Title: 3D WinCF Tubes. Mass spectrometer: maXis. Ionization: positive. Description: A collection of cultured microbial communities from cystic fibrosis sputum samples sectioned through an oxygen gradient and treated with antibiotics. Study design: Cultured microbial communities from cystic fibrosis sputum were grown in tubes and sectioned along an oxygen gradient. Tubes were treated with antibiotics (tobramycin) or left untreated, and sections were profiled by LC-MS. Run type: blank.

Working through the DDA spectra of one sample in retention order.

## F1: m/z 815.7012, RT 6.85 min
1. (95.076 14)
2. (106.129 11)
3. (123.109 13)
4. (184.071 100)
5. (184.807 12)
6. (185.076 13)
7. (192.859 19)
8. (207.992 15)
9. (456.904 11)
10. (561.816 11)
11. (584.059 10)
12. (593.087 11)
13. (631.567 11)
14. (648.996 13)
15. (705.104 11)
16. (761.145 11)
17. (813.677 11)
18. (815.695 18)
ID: Fragments are those of a sphingomyelin. Mass fits SM 42:1;O2, C47H95N2O6P, as [M+H]+. Sum composition; the individual chains are not resolved.

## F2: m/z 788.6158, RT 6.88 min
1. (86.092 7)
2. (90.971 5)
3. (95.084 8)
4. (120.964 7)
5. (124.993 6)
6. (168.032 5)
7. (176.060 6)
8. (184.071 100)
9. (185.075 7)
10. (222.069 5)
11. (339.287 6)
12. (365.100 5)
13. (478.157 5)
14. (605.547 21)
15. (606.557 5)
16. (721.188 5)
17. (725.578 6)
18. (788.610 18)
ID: Level 3: PC 36:1 | C44H86NO8P | [M+H]+.
Annotated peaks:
  788.610: precursor
  605.547: C39H73O4+
  339.287: C21H39O3+
  95.084: C7H11+

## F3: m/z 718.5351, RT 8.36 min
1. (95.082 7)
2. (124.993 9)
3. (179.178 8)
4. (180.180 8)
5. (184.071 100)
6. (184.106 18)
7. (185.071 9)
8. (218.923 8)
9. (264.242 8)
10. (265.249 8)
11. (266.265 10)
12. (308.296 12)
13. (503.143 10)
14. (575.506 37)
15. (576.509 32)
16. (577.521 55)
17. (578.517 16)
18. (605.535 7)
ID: Ion formula C39H77NO8P+; adduct and structure open. Likely class: Glycerophospholipids.
Annotated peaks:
  577.521: C37H69O4+
  576.509: C33H71NO4P+
  575.506: C37H67O4+
  308.296: C20H38NO+
  179.178: C13H23+

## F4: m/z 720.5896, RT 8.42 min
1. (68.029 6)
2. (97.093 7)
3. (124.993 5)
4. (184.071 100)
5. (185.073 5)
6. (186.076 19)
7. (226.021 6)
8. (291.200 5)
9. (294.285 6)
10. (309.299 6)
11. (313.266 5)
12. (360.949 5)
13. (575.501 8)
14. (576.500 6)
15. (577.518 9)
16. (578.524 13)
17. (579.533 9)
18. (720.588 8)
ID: ether phosphatidylcholine; PC O-32:0; C40H82NO7P; [M+H]+. Only the total of carbons and double bonds is known.
Annotated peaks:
  720.588: precursor
  579.533: C37H71O4+
  578.524: C33H73NO4P+
  577.518: C37H69O4+
  575.501: C37H67O4+

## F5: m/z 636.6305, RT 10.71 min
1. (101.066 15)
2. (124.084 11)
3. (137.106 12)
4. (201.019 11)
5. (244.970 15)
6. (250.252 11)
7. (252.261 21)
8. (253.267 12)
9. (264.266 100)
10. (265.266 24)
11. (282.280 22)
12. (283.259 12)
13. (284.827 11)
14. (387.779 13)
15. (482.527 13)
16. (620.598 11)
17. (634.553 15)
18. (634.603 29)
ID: Head-group and chain ions give ceramide: Cer 18:1;O2/23:0, C41H81NO3, [M+H]+.
Annotated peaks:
  620.598: C40H78NO3+ (CH4 lost)
  482.527: C32H68NO+
  282.280: C18H36NO+
  264.266: C18H34N+
  250.252: C17H32N+

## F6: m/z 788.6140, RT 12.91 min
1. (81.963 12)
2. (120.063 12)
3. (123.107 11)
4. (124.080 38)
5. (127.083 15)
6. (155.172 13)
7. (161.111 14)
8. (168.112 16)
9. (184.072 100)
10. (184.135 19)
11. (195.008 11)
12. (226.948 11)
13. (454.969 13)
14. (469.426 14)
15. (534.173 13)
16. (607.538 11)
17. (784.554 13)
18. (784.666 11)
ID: PC 36:1, C44H86NO8P, [M+H]+; phosphatidylcholine by its class-specific fragments.
Annotated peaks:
  469.426: C29H57O4+
